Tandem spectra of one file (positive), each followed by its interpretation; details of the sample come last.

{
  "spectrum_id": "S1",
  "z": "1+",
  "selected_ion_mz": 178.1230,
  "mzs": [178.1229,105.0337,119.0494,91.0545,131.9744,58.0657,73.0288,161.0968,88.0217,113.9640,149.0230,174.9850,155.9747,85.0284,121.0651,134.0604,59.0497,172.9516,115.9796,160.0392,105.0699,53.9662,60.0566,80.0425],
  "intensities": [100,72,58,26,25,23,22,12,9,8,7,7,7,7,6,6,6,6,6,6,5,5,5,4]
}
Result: The ion is C11H16NO+. Estimated probability 1.00. Observed at 0.9 min.
Candidates for C11H16NO [M]+, with the chance of each: trimethyl(phenacyl)azanium, C[N+](C)(C)CC(=O)c1ccccc1, p=0.32; something else, p=0.68
Assigned peaks: 178.1229 = precursor; 161.0968 = C11H13O+ (NH3 lost); 134.0604 = C8H8NO+ (C3H8 lost); 121.0651 = C8H9O+ (C3H7N lost); 119.0494 = C8H7O+ (C3H9N lost); 105.0699 = C8H9+ (C3H7NO lost); 105.0337 = C7H5O+ (C4H11N lost); 91.0545 = C7H7+ (C4H9NO lost); 59.0497 = C3H7O+; 58.0657 = C3H8N+

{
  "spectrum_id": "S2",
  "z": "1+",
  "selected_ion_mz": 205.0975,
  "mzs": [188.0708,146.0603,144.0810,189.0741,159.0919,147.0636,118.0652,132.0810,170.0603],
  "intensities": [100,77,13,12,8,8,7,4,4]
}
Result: C11H12N2O2, seen as [M+H]+. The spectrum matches Tryptophan, NC(Cc1c[nH]c2ccccc12)C(=O)O (MSI level 2). The isomer O=C(O)CNCc1c[nH]c2ccccc12 fits about as well. Class: Indoles and derivatives. Observed at 1.0 min.
Assigned peaks: 188.0708 = C11H10NO2+ (NH3 lost); 170.0603 = C11H8NO+ (H2O + NH3 lost); 159.0919 = C10H11N2+ (CH2O2 lost); 146.0603 = C9H8NO+ (C2H5NO lost); 144.0810 = C10H10N+ (CH3NO2 lost); 132.0810 = C9H10N+ (C2H3NO2 lost); 118.0652 = C8H8N+ (C3H5NO2 lost)

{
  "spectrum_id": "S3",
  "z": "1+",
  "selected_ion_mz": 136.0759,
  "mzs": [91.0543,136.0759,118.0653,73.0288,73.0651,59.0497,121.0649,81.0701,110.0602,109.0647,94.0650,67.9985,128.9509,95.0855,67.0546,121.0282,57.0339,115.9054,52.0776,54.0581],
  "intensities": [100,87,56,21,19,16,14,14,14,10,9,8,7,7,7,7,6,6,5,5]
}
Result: The ion is C8H10NO+. Estimated probability 1.00. Observed at 1.7 min.
Assigned peaks: 136.0759 = precursor; 118.0653 = C8H8N+ (H2O lost); 110.0602 = C6H8NO+ (C2H2 lost); 109.0647 = C7H9O+ (HCN lost); 94.0650 = C6H8N+ (C2H2O lost); 91.0543 = C7H7+ (CH3NO lost); 81.0701 = C6H9+ (C2HNO lost); 67.0546 = C5H7+ (C3H3NO lost); 59.0497 = C3H7O+ (C5H3N lost); 57.0339 = C3H5O+ (C5H5N lost)

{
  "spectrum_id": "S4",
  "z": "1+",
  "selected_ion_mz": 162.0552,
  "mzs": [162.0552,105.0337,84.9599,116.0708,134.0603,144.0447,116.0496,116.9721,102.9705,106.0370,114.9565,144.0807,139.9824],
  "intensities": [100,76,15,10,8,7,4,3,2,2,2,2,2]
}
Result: The ion is C9H8NO2+. May be an in-source fragment. Estimated probability 1.00. Observed at 1.8 min.
Assigned peaks: 162.0552 = precursor; 144.0447 = C9H6NO+ (H2O lost); 134.0603 = C8H8NO+ (CO lost); 116.0496 = C8H6N+ (CH2O2 lost); 105.0337 = C7H5O+ (C2H3NO lost)

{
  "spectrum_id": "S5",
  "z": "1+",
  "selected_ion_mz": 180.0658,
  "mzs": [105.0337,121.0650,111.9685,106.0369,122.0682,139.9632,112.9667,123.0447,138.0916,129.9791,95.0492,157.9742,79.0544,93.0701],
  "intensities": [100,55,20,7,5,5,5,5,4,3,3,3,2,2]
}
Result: The ion is C9H10NO3+. Likely class: Benzene and substituted derivatives. Estimated probability 1.00. Observed at 1.8 min.
Assigned peaks: 123.0447 = C7H7O2+ (C2H3NO lost); 121.0650 = C8H9O+ (CHNO2 lost); 105.0337 = C7H5O+ (C2H5NO2 lost)

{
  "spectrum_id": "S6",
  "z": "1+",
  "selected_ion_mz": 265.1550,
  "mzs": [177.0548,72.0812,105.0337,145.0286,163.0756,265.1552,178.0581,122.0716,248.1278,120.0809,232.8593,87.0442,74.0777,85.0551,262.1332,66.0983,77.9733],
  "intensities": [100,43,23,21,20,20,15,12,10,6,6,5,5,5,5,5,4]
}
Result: C14H20N2O3, seen as [M+H]+; assigned to Feruloylputrescine, COc1cc(C=CC(=O)NCCCCN)ccc1O. Likely class: Cinnamic acids and derivatives. Estimated probability 0.93. Observed at 1.9 min.
Candidates for C14H20N2O3 [M+H]+, with the chance of each: Feruloylputrescine, COc1cc(C=CC(=O)NCCCCN)ccc1O, p=0.93; something else, p=0.07
Assigned peaks: 265.1552 = precursor; 248.1278 = C14H18NO3+ (NH3 lost); 177.0548 = C10H9O3+ feruloyl acylium; 163.0756 = C10H11O2+; 145.0286 = C9H5O2+; 120.0809 = C8H10N+; 105.0337 = C7H5O+; 87.0442 = C4H7O2+; 72.0812 = C4H10N+ (piece *CCCCN)

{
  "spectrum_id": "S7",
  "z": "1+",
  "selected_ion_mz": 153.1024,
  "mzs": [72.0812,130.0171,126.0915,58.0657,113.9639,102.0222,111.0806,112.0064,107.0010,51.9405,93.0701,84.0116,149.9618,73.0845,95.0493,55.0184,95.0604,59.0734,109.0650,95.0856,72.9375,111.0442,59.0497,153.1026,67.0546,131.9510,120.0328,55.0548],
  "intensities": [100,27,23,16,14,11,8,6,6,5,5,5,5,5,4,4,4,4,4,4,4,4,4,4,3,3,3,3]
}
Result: Tentative: Levetiracetam (C8H14N2O2, [M+H-H2O]+), CCC(C(N)=O)N1CCCC1=O, or a close isomer. Compound class: Organic acids and derivatives / Carboxylic acids and derivatives. Observed at 1.9 min.
Assigned peaks: 153.1026 = precursor; 126.0915 = C7H12NO+ (HCN lost); 72.0812 = C4H10N+ (C4H3NO lost); 55.0548 = C4H7+ (C4H6N2O lost); 55.0184 = C3H3O+ (C5H10N2 lost)

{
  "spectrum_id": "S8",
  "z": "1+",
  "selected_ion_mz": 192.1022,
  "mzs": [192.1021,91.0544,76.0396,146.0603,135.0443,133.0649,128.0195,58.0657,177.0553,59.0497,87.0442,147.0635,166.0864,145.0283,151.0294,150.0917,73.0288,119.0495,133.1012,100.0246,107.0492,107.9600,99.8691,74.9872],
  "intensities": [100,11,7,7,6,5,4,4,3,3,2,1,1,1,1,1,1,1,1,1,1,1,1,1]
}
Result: The ion is C11H14NO2+. Estimated probability 0.97. Observed at 2.1 min.
Assigned peaks: 192.1021 = precursor; 166.0864 = C9H12NO2+ (C2H2 lost); 150.0917 = C9H12NO+ (C2H2O lost); 146.0603 = C9H8NO+ (C2H6O lost); 135.0443 = C8H7O2+ (C3H7N lost); 133.1012 = C10H13+ (CHNO2 lost); 133.0649 = C9H9O+ (C2H5NO lost); 119.0495 = C8H7O+ (C3H7NO lost); 107.0492 = C7H7O+ (C4H7NO lost); 91.0544 = C7H7+; 87.0442 = C4H7O2+; 76.0396 = C2H6NO2+; 73.0288 = C3H5O2+; 59.0497 = C3H7O+; 58.0657 = C3H8N+

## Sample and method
Species: Mus musculus
Acquired on: Q Exactive
Method: C18 positive mode DDA Q Exactive
Material: feces
Title: Maternal Infant Mouse Antibiotics
Repository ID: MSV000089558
